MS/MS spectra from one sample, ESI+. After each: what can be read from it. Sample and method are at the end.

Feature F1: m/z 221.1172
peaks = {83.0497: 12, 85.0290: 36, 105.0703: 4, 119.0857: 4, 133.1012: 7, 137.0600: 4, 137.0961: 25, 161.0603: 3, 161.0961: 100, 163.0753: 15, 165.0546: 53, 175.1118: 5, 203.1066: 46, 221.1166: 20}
Composition C13H17O3+; not identified further. It comes off at 6.6 min.
Assigned peaks: 83.0497 = C5H7O+ | 85.0290 = C4H5O2+ | 105.0703 = C8H9+ | 119.0857 = C9H11+ | 133.1012 = C10H13+ (C3H4O3 lost) | 137.0961 = C9H13O+ (C4H4O2 lost) | 161.0961 = C11H13O+ (C2H4O2 lost) | 163.0753 = C10H11O2+ (C3H6O lost) | 165.0546 = C9H9O3+ (C4H8 lost) | 175.1118 = C12H15O+ (CH2O2 lost) | 203.1066 = C13H15O2+ (H2O lost) | 221.1166 = C13H17O3+ (precursor)

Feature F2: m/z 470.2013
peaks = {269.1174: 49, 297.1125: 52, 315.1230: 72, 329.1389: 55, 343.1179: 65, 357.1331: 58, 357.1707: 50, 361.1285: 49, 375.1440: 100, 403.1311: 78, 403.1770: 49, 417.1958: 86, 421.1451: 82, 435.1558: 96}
Likely formula C22H28O10 ([M+NH4]+, ion C22H32NO10+). It comes off at 6.6 min.
Assigned peaks: 329.1389 = C19H21O5+ | 343.1179 = C19H19O6+ | 357.1331 = C20H21O6+ | 357.1707 = C21H25O5+ | 361.1285 = C19H21O7+ | 375.1440 = C20H23O7+ (C2H9NO3 lost)

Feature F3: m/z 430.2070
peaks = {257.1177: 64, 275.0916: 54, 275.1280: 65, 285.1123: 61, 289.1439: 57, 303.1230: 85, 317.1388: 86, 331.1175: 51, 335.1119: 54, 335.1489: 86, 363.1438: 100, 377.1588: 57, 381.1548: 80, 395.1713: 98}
Likely formula C20H28O9 ([M+NH4]+, ion C20H32NO9+). It comes off at 6.6 min.
Assigned peaks: 285.1123 = C17H17O4+ | 289.1439 = C17H21O4+ | 303.1230 = C17H19O5+ | 317.1388 = C18H21O5+ | 331.1175 = C18H19O6+ (C2H13NO3 lost) | 335.1489 = C18H23O6+ (C2H9NO3 lost) | 363.1438 = C19H23O7+ (CH9NO2 lost) | 381.1548 = C19H25O8+ (CH7NO lost) | 395.1713 = C20H27O8+ (H2O + NH3 lost)

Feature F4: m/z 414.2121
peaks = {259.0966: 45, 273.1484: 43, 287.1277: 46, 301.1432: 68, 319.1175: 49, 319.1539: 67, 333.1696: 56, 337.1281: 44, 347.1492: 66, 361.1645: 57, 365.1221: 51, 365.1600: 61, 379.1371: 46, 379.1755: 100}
Likely formula C20H28O8 ([M+NH4]+, ion C20H32NO8+). It comes off at 6.6 min.
Assigned peaks: 273.1484 = C17H21O3+ | 287.1277 = C17H19O4+ | 301.1432 = C18H21O4+ | 319.1175 = C17H19O6+ (C3H13NO2 lost) | 319.1539 = C18H23O5+ (C2H9NO3 lost) | 333.1696 = C19H25O5+ (CH7NO3 lost) | 337.1281 = C17H21O7+ (C3H11NO lost) | 347.1492 = C19H23O6+ (CH9NO2 lost) | 361.1645 = C20H25O6+ (2 H2O + NH3 lost) | 365.1600 = C19H25O7+ (CH7NO lost) | 379.1755 = C20H27O7+ (H2O + NH3 lost)

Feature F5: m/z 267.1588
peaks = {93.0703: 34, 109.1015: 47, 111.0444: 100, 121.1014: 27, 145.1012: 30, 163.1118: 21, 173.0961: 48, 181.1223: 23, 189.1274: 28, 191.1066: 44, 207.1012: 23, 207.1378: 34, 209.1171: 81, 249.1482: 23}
Likely formula C15H22O4 ([M+H]+, ion C15H23O4+). It comes off at 6.6 min.
Assigned peaks: 93.0703 = C7H9+ | 109.1015 = C8H13+ | 111.0444 = C6H7O2+ | 121.1014 = C9H13+ | 163.1118 = C11H15O+ | 181.1223 = C11H17O2+ (C4H6O2 lost) | 189.1274 = C13H17O+ (C2H6O3 lost) | 191.1066 = C12H15O2+ (C3H8O2 lost) | 207.1378 = C13H19O2+ (C2H4O2 lost) | 209.1171 = C12H17O3+ (C3H6O lost)

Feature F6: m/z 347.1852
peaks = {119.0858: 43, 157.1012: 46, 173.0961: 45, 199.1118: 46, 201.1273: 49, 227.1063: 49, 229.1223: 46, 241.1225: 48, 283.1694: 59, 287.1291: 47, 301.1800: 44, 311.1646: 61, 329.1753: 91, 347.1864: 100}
Composition C20H27O5+; not identified further. It comes off at 6.8 min.
Assigned peaks: 119.0858 = C9H11+ | 199.1118 = C14H15O+ | 201.1273 = C14H17O+ | 229.1223 = C15H17O2+ | 241.1225 = C16H17O2+ | 283.1694 = C19H23O2+ (CH2O2 + H2O lost) | 287.1291 = C17H19O4+ (C3H8O lost) | 301.1800 = C19H25O3+ (CH2O2 lost) | 311.1646 = C20H23O3+ (2 H2O lost) | 329.1753 = C20H25O4+ (H2O lost) | 347.1864 = C20H27O5+ (precursor)

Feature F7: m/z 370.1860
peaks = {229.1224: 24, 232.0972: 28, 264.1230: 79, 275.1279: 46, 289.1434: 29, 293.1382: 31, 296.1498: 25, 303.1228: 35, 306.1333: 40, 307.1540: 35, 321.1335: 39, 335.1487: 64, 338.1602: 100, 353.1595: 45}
Composition C18H28NO7+; not identified further. It comes off at 6.8 min.
Assigned peaks: 229.1224 = C15H17O2+ | 264.1230 = C14H18NO4+ | 275.1279 = C16H19O4+ (C2H9NO3 lost) | 289.1434 = C17H21O4+ (CH7NO3 lost) | 293.1382 = C16H21O5+ (C2H7NO2 lost) | 296.1498 = C15H22NO5+ (C3H6O2 lost) | 303.1228 = C17H19O5+ (CH9NO2 lost) | 307.1540 = C17H23O5+ (CH5NO2 lost) | 321.1335 = C17H21O6+ (CH7NO lost) | 335.1487 = C18H23O6+ (H2O + NH3 lost) | 338.1602 = C17H24NO6+ (CH4O lost) | 353.1595 = C18H25O7+ (NH3 lost)

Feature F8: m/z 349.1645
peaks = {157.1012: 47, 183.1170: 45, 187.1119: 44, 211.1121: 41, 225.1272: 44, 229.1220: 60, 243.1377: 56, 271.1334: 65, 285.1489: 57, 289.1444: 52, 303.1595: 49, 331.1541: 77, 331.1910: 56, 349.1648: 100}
Composition C19H25O6+; not identified further. It comes off at 6.9 min.
Assigned peaks: 183.1170 = C14H15+ | 187.1119 = C13H15O+ | 211.1121 = C15H15O+ | 225.1272 = C16H17O+ | 229.1220 = C15H17O2+ | 271.1334 = C17H19O3+ (C2H6O3 lost) | 285.1489 = C18H21O3+ (CH2O2 + H2O lost) | 289.1444 = C17H21O4+ (C2H4O2 lost) | 303.1595 = C18H23O4+ (CH2O2 lost) | 331.1541 = C19H23O5+ (H2O lost) | 349.1648 = C19H25O6+ (precursor)

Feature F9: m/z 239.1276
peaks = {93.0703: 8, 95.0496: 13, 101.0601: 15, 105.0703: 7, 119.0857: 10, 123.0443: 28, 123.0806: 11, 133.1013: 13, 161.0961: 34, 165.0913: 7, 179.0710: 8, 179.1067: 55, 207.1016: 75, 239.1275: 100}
Likely formula C13H18O4 ([M+H]+, ion C13H19O4+). It comes off at 7.0 min.
Assigned peaks: 93.0703 = C7H9+ | 95.0496 = C6H7O+ | 101.0601 = C5H9O2+ | 105.0703 = C8H9+ | 119.0857 = C9H11+ | 123.0443 = C7H7O2+ | 123.0806 = C8H11O+ | 133.1013 = C10H13+ | 161.0961 = C11H13O+ (C2H6O3 lost) | 165.0913 = C10H13O2+ (C3H6O2 lost) | 179.0710 = C10H11O3+ (C3H8O lost) | 179.1067 = C11H15O2+ (C2H4O2 lost) | 207.1016 = C12H15O3+ (CH4O lost) | 239.1275 = C13H19O4+ (precursor)

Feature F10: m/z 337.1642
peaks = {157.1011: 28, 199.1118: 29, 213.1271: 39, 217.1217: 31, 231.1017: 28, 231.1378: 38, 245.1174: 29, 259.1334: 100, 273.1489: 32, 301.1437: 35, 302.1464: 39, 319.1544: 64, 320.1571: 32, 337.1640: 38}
Likely formula C18H24O6 ([M+H]+, ion C18H25O6+). It comes off at 7.0 min.
Assigned peaks: 199.1118 = C14H15O+ | 213.1271 = C15H17O+ | 231.1017 = C14H15O3+ | 231.1378 = C15H19O2+ | 245.1174 = C15H17O3+ (C3H8O3 lost) | 259.1334 = C16H19O3+ (C2H6O3 lost) | 273.1489 = C17H21O3+ (CH2O2 + H2O lost) | 301.1437 = C18H21O4+ (2 H2O lost) | 319.1544 = C18H23O5+ (H2O lost) | 337.1640 = C18H25O6+ (precursor)

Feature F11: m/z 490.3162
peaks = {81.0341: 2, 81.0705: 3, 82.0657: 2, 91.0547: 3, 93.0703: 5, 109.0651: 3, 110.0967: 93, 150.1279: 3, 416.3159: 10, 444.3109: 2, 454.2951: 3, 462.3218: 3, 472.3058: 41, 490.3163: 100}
Composition C28H44NO6+; not identified further. It comes off at 7.0 min.
Assigned peaks: 93.0703 = C7H9+ | 110.0967 = C7H12N+ | 416.3159 = C26H42NO3+ (C2H2O3 lost) | 472.3058 = C28H42NO5+ (H2O lost) | 490.3163 = C28H44NO6+ (precursor)

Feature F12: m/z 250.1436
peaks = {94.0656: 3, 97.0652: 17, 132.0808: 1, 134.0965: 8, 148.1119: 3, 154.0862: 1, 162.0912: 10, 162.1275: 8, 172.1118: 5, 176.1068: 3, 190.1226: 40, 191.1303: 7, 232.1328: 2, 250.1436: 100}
Composition C14H20NO3+; not identified further. It comes off at 7.1 min.
Assigned peaks: 94.0656 = C6H8N+ | 97.0652 = C6H9O+ | 134.0965 = C9H12N+ | 148.1119 = C10H14N+ | 162.0912 = C10H12NO+ (C4H8O2 lost) | 162.1275 = C11H16N+ (C3H4O3 lost) | 172.1118 = C12H14N+ (C2H6O3 lost) | 176.1068 = C11H14NO+ (C3H6O2 lost) | 190.1226 = C12H16NO+ (C2H4O2 lost) | 191.1303 = C12H17NO+• | 250.1436 = C14H20NO3+ (precursor)

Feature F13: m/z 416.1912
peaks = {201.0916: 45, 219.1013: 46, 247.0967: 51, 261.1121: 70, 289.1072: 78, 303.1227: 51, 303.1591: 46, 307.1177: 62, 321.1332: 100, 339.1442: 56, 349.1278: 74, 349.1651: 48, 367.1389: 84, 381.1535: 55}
Likely formula C19H26O9 ([M+NH4]+, ion C19H30NO9+). It comes off at 7.1 min.
Assigned peaks: 201.0916 = C13H13O2+ | 219.1013 = C13H15O3+ | 289.1072 = C16H17O5+ | 303.1227 = C17H19O5+ | 303.1591 = C18H23O4+ | 307.1177 = C16H19O6+ | 321.1332 = C17H21O6+ (C2H9NO3 lost) | 339.1442 = C17H23O7+ (C2H7NO2 lost) | 367.1389 = C18H23O8+ (CH7NO lost)

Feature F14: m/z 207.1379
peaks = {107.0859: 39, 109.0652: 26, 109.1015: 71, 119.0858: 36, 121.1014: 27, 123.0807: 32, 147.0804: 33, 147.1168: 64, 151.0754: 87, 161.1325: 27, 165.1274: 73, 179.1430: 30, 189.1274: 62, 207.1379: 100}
Composition C13H19O2+; not identified further. It comes off at 7.1 min.
Assigned peaks: 107.0859 = C8H11+ | 109.0652 = C7H9O+ (C6H10O lost) | 109.1015 = C8H13+ (C5H6O2 lost) | 119.0858 = C9H11+ (C4H8O2 lost) | 121.1014 = C9H13+ (C4H6O2 lost) | 123.0807 = C8H11O+ (C5H8O lost) | 147.0804 = C10H11O+ (C3H8O lost) | 147.1168 = C11H15+ (C2H4O2 lost) | 151.0754 = C9H11O2+ (C4H8 lost) | 161.1325 = C12H17+ (CH2O2 lost) | 165.1274 = C11H17O+ (C2H2O lost) | 179.1430 = C12H19O+ (CO lost) | 189.1274 = C13H17O+ (H2O lost) | 207.1379 = C13H19O2+ (precursor)

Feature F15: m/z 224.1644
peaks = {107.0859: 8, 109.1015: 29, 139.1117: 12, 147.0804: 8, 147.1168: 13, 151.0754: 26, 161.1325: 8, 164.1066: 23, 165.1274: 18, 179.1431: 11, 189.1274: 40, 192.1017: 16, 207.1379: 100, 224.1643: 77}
Composition C13H22NO2+; not identified further. It comes off at 7.2 min.
Assigned peaks: 107.0859 = C8H11+ | 109.1015 = C8H13+ | 139.1117 = C9H15O+ (C4H7NO lost) | 147.0804 = C10H11O+ (C3H11NO lost) | 147.1168 = C11H15+ (C2H7NO2 lost) | 151.0754 = C9H11O2+ (C4H11N lost) | 161.1325 = C12H17+ (CH5NO2 lost) | 164.1066 = C10H14NO+ (C3H8O lost) | 165.1274 = C11H17O+ (C2H5NO lost) | 179.1431 = C12H19O+ (CH3NO lost) | 189.1274 = C13H17O+ (H2O + NH3 lost) | 207.1379 = C13H19O2+ (NH3 lost) | 224.1643 = C13H22NO2+ (precursor)

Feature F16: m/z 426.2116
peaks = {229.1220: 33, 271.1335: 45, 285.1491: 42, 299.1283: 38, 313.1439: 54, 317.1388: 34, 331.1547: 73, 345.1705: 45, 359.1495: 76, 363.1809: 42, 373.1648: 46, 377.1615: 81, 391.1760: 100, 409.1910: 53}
Likely formula C21H28O8 ([M+NH4]+, ion C21H32NO8+). It comes off at 7.2 min.
Assigned peaks: 285.1491 = C18H21O3+ | 299.1283 = C18H19O4+ | 313.1439 = C19H21O4+ | 317.1388 = C18H21O5+ | 331.1547 = C19H23O5+ (C2H9NO3 lost) | 345.1705 = C20H25O5+ (CH7NO3 lost) | 359.1495 = C20H23O6+ (CH9NO2 lost) | 363.1809 = C20H27O6+ (CH5NO2 lost) | 373.1648 = C21H25O6+ (2 H2O + NH3 lost) | 377.1615 = C20H25O7+ (CH7NO lost) | 391.1760 = C21H27O7+ (H2O + NH3 lost)

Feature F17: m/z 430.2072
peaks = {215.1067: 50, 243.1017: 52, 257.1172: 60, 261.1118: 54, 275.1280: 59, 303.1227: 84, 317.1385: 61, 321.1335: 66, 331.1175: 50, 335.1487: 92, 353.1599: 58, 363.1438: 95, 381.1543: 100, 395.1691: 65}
Likely formula C20H28O9 ([M+NH4]+, ion C20H32NO9+). It comes off at 7.2 min.
Assigned peaks: 215.1067 = C14H15O2+ | 303.1227 = C17H19O5+ | 317.1385 = C18H21O5+ | 321.1335 = C17H21O6+ | 331.1175 = C18H19O6+ (C2H13NO3 lost) | 335.1487 = C18H23O6+ (C2H9NO3 lost) | 353.1599 = C18H25O7+ (C2H7NO2 lost) | 363.1438 = C19H23O7+ (CH9NO2 lost) | 381.1543 = C19H25O8+ (CH7NO lost)

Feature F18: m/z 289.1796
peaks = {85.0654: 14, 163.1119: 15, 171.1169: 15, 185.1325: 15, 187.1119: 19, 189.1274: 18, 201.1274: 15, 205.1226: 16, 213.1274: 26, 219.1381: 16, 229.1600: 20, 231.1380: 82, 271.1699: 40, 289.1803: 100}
Composition C18H25O3+; not identified further. It comes off at 7.2 min.
Assigned peaks: 85.0654 = C5H9O+ | 163.1119 = C11H15O+ | 171.1169 = C13H15+ | 185.1325 = C14H17+ | 187.1119 = C13H15O+ | 189.1274 = C13H17O+ | 201.1274 = C14H17O+ (C4H8O2 lost) | 205.1226 = C13H17O2+ (C5H8O lost) | 213.1274 = C15H17O+ (C3H8O2 lost) | 219.1381 = C14H19O2+ (C4H6O lost) | 229.1600 = C16H21O+ (C2H4O2 lost) | 231.1380 = C15H19O2+ (C3H6O lost) | 271.1699 = C18H23O2+ (H2O lost) | 289.1803 = C18H25O3+ (precursor)

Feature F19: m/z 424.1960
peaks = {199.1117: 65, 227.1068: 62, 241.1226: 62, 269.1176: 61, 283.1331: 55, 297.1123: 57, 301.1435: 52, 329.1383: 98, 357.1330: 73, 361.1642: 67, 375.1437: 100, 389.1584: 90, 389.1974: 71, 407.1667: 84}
Likely formula C21H26O8 ([M+NH4]+, ion C21H30NO8+). It comes off at 7.3 min.
Assigned peaks: 199.1117 = C14H15O+ | 227.1068 = C15H15O2+ | 241.1226 = C16H17O2+ | 283.1331 = C18H19O3+ | 297.1123 = C18H17O4+ | 301.1435 = C18H21O4+ | 329.1383 = C19H21O5+ (C2H9NO3 lost) | 357.1330 = C20H21O6+ (CH9NO2 lost) | 375.1437 = C20H23O7+ (CH7NO lost)

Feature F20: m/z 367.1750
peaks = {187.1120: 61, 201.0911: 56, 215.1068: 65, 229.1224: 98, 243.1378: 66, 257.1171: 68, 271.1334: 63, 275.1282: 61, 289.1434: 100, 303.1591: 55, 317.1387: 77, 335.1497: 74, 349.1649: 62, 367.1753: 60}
Likely formula C19H26O7 ([M+H]+, ion C19H27O7+). It comes off at 7.4 min.
Assigned peaks: 187.1120 = C13H15O+ | 201.0911 = C13H13O2+ | 215.1068 = C14H15O2+ | 229.1224 = C15H17O2+ | 243.1378 = C16H19O2+ | 257.1171 = C16H17O3+ | 271.1334 = C17H19O3+ (C2H8O4 lost) | 275.1282 = C16H19O4+ (C3H8O3 lost) | 289.1434 = C17H21O4+ (C2H6O3 lost) | 303.1591 = C18H23O4+ (CH2O2 + H2O lost) | 317.1387 = C18H21O5+ (CH6O2 lost) | 335.1497 = C18H23O6+ (CH4O lost) | 349.1649 = C19H25O6+ (H2O lost) | 367.1753 = C19H27O7+ (precursor)

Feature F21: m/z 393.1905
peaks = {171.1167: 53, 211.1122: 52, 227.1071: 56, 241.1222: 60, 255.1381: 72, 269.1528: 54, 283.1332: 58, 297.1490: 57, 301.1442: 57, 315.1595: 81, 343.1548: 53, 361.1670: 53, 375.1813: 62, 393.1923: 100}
Composition C21H29O7+; not identified further. It comes off at 7.4 min.
Assigned peaks: 171.1167 = C13H15+ | 211.1122 = C15H15O+ | 227.1071 = C15H15O2+ | 241.1222 = C16H17O2+ | 255.1381 = C17H19O2+ | 283.1332 = C18H19O3+ | 297.1490 = C19H21O3+ (C2H8O4 lost) | 301.1442 = C18H21O4+ (C3H8O3 lost) | 315.1595 = C19H23O4+ (C2H6O3 lost) | 343.1548 = C20H23O5+ (CH6O2 lost) | 361.1670 = C20H25O6+ (CH4O lost) | 375.1813 = C21H27O6+ (H2O lost) | 393.1923 = C21H29O7+ (precursor)

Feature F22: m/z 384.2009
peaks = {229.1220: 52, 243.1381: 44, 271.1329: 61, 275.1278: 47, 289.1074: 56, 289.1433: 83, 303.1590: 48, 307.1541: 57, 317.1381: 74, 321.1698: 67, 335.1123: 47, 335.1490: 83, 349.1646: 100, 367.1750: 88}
Likely formula C19H26O7 ([M+NH4]+, ion C19H30NO7+). It comes off at 7.4 min.
Assigned peaks: 243.1381 = C16H19O2+ | 271.1329 = C17H19O3+ | 275.1278 = C16H19O4+ | 289.1074 = C16H17O5+ (C3H13NO2 lost) | 289.1433 = C17H21O4+ (C2H9NO3 lost) | 303.1590 = C18H23O4+ (CH7NO3 lost) | 307.1541 = C17H23O5+ (C2H7NO2 lost) | 321.1698 = C18H25O5+ (CH5NO2 lost) | 335.1490 = C18H23O6+ (CH7NO lost) | 349.1646 = C19H25O6+ (H2O + NH3 lost) | 367.1750 = C19H27O7+ (NH3 lost)

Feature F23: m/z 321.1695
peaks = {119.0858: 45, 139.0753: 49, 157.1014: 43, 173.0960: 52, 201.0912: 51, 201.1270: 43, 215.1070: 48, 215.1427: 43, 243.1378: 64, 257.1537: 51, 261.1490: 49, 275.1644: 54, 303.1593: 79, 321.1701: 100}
Composition C18H25O5+; not identified further. It comes off at 7.4 min.
Assigned peaks: 119.0858 = C9H11+ | 139.0753 = C8H11O2+ | 201.0912 = C13H13O2+ | 215.1070 = C14H15O2+ | 243.1378 = C16H19O2+ (C2H6O3 lost) | 257.1537 = C17H21O2+ (CH2O2 + H2O lost) | 261.1490 = C16H21O3+ (C2H4O2 lost) | 275.1644 = C17H23O3+ (CH2O2 lost) | 303.1593 = C18H23O4+ (H2O lost) | 321.1701 = C18H25O5+ (precursor)

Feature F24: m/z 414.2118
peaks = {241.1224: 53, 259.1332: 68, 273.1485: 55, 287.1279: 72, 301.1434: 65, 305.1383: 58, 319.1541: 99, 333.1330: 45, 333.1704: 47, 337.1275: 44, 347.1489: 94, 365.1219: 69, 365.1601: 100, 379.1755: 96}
Likely formula C20H28O8 ([M+NH4]+, ion C20H32NO8+). It comes off at 7.4 min.
Assigned peaks: 273.1485 = C17H21O3+ | 287.1279 = C17H19O4+ | 301.1434 = C18H21O4+ | 305.1383 = C17H21O5+ | 319.1541 = C18H23O5+ (C2H9NO3 lost) | 333.1704 = C19H25O5+ (CH7NO3 lost) | 347.1489 = C19H23O6+ (CH9NO2 lost) | 365.1601 = C19H25O7+ (CH7NO lost) | 379.1755 = C20H27O7+ (H2O + NH3 lost)

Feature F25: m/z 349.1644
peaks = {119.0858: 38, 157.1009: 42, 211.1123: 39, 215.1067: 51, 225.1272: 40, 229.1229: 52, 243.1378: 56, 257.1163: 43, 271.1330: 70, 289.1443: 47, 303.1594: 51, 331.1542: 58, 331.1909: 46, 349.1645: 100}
Composition C19H25O6+; not identified further. It comes off at 7.5 min.
Assigned peaks: 119.0858 = C9H11+ | 211.1123 = C15H15O+ | 215.1067 = C14H15O2+ | 225.1272 = C16H17O+ | 229.1229 = C15H17O2+ | 243.1378 = C16H19O2+ | 271.1330 = C17H19O3+ (C2H6O3 lost) | 289.1443 = C17H21O4+ (C2H4O2 lost) | 303.1594 = C18H23O4+ (CH2O2 lost) | 331.1542 = C19H23O5+ (H2O lost) | 349.1645 = C19H25O6+ (precursor)

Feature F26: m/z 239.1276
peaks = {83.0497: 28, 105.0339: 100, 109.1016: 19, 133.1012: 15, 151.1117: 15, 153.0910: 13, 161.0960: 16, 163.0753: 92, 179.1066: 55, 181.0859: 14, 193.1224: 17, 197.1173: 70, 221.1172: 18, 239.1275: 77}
Likely formula C13H18O4 ([M+H]+, ion C13H19O4+). It comes off at 7.5 min.
Assigned peaks: 83.0497 = C5H7O+ | 105.0339 = C7H5O+ | 109.1016 = C8H13+ | 133.1012 = C10H13+ | 151.1117 = C10H15O+ (C3H4O3 lost) | 153.0910 = C9H13O2+ (C4H6O2 lost) | 161.0960 = C11H13O+ (C2H6O3 lost) | 163.0753 = C10H11O2+ (C3H8O2 lost) | 179.1066 = C11H15O2+ (C2H4O2 lost) | 181.0859 = C10H13O3+ (C3H6O lost) | 193.1224 = C12H17O2+ (CH2O2 lost) | 197.1173 = C11H17O3+ (C2H2O lost) | 221.1172 = C13H17O3+ (H2O lost) | 239.1275 = C13H19O4+ (precursor)

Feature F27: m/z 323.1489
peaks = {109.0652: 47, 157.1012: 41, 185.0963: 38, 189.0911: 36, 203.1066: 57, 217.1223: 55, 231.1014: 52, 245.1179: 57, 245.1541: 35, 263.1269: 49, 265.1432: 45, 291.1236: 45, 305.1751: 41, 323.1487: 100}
Composition C17H23O6+; not identified further. It comes off at 7.6 min.
Assigned peaks: 109.0652 = C7H9O+ | 185.0963 = C13H13O+ | 189.0911 = C12H13O2+ | 203.1066 = C13H15O2+ | 217.1223 = C14H17O2+ | 231.1014 = C14H15O3+ (C3H8O3 lost) | 245.1179 = C15H17O3+ (C2H6O3 lost) | 245.1541 = C16H21O2+ (CH2O4 lost) | 291.1236 = C16H19O5+ (CH4O lost) | 323.1487 = C17H23O6+ (precursor)

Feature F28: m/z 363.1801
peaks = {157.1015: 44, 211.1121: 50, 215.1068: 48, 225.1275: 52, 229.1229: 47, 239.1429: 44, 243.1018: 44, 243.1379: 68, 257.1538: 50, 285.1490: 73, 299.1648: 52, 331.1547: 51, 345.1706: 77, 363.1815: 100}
Composition C20H27O6+; not identified further. It comes off at 7.6 min.
Assigned peaks: 211.1121 = C15H15O+ | 215.1068 = C14H15O2+ | 225.1275 = C16H17O+ | 229.1229 = C15H17O2+ | 239.1429 = C17H19O+ | 243.1018 = C15H15O3+ | 243.1379 = C16H19O2+ | 257.1538 = C17H21O2+ | 285.1490 = C18H21O3+ (C2H6O3 lost) | 299.1648 = C19H23O3+ (CH2O2 + H2O lost) | 331.1547 = C19H23O5+ (CH4O lost) | 345.1706 = C20H25O5+ (H2O lost) | 363.1815 = C20H27O6+ (precursor)

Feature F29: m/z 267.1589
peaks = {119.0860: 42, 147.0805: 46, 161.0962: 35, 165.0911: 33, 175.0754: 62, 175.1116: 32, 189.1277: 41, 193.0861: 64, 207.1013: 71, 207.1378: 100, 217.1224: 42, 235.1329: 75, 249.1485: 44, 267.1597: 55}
Composition C15H23O4+; not identified further. It comes off at 7.7 min.
Assigned peaks: 119.0860 = C9H11+ | 147.0805 = C10H11O+ | 161.0962 = C11H13O+ | 165.0911 = C10H13O2+ | 175.1116 = C12H15O+ (C3H8O3 lost) | 189.1277 = C13H17O+ (C2H6O3 lost) | 193.0861 = C11H13O3+ (C4H10O lost) | 207.1013 = C12H15O3+ (C3H8O lost) | 207.1378 = C13H19O2+ (C2H4O2 lost) | 217.1224 = C14H17O2+ (CH6O2 lost) | 235.1329 = C14H19O3+ (CH4O lost) | 249.1485 = C15H21O3+ (H2O lost) | 267.1597 = C15H23O4+ (precursor)

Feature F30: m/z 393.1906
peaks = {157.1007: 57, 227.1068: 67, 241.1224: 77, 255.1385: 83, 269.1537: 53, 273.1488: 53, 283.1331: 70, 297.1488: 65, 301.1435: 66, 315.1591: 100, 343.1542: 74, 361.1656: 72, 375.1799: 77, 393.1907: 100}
Composition C21H29O7+; not identified further. It comes off at 7.7 min.
Assigned peaks: 227.1068 = C15H15O2+ | 241.1224 = C16H17O2+ | 255.1385 = C17H19O2+ | 269.1537 = C18H21O2+ | 273.1488 = C17H21O3+ | 283.1331 = C18H19O3+ | 297.1488 = C19H21O3+ (C2H8O4 lost) | 301.1435 = C18H21O4+ (C3H8O3 lost) | 315.1591 = C19H23O4+ (C2H6O3 lost) | 343.1542 = C20H23O5+ (CH6O2 lost) | 361.1656 = C20H25O6+ (CH4O lost) | 393.1907 = C21H29O7+ (precursor)

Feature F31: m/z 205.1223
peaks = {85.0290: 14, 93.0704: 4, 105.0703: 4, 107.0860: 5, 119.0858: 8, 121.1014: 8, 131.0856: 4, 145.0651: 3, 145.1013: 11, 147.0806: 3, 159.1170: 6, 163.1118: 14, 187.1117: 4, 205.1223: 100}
Composition C13H17O2+; not identified further. It comes off at 7.9 min.
Assigned peaks: 85.0290 = C4H5O2+ | 93.0704 = C7H9+ | 105.0703 = C8H9+ | 107.0860 = C8H11+ (C5H6O2 lost) | 119.0858 = C9H11+ (C4H6O2 lost) | 121.1014 = C9H13+ (C4H4O2 lost) | 131.0856 = C10H11+ (C3H6O2 lost) | 145.0651 = C10H9O+ (C3H8O lost) | 147.0806 = C10H11O+ (C3H6O lost) | 159.1170 = C12H15+ (CH2O2 lost) | 163.1118 = C11H15O+ (C2H2O lost) | 187.1117 = C13H15O+ (H2O lost) | 205.1223 = C13H17O2+ (precursor)

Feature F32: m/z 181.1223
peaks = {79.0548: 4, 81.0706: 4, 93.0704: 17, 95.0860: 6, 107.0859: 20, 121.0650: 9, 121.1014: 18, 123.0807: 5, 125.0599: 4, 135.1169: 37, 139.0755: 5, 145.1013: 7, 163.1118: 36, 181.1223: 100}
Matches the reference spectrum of Dihydroactinidiolide. Formula C11H16O2, ion [M+H]+, structure CC1(C)CCCC2(C)OC(=O)C=C12. It comes off at 7.9 min.
Assigned peaks: 79.0548 = C6H7+ | 81.0706 = C6H9+ | 93.0704 = C7H9+ (C4H8O2 lost) | 95.0860 = C7H11+ (C4H6O2 lost) | 107.0859 = C8H11+ (C3H6O2 lost) | 121.0650 = C8H9O+ (C3H8O lost) | 121.1014 = C9H13+ (C2H4O2 lost) | 123.0807 = C8H11O+ (C3H6O lost) | 125.0599 = C7H9O2+ (C4H8 lost) | 135.1169 = C10H15+ (CH2O2 lost) | 139.0755 = C8H11O2+ (C3H6 lost) | 163.1118 = C11H15O+ (H2O lost) | 181.1223 = C11H17O2+ (precursor)

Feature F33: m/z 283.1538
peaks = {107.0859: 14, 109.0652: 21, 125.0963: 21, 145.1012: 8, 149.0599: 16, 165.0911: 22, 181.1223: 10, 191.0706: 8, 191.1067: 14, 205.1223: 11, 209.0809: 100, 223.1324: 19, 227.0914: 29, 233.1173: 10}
Likely formula C15H22O5 ([M+H]+, ion C15H23O5+). It comes off at 7.9 min.
Assigned peaks: 107.0859 = C8H11+ | 109.0652 = C7H9O+ | 125.0963 = C8H13O+ | 149.0599 = C9H9O2+ | 165.0911 = C10H13O2+ | 181.1223 = C11H17O2+ | 191.1067 = C12H15O2+ (C3H8O3 lost) | 205.1223 = C13H17O2+ (C2H6O3 lost) | 209.0809 = C11H13O4+ (C4H10O lost) | 227.0914 = C11H15O5+ (C4H8 lost) | 233.1173 = C14H17O3+ (CH6O2 lost)

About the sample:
Source given for the study: environmental samples
Instrument: Q Exactive
Preparation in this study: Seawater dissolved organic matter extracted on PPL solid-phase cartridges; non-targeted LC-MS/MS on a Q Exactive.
Extract: PPL solid-phase extraction
Material: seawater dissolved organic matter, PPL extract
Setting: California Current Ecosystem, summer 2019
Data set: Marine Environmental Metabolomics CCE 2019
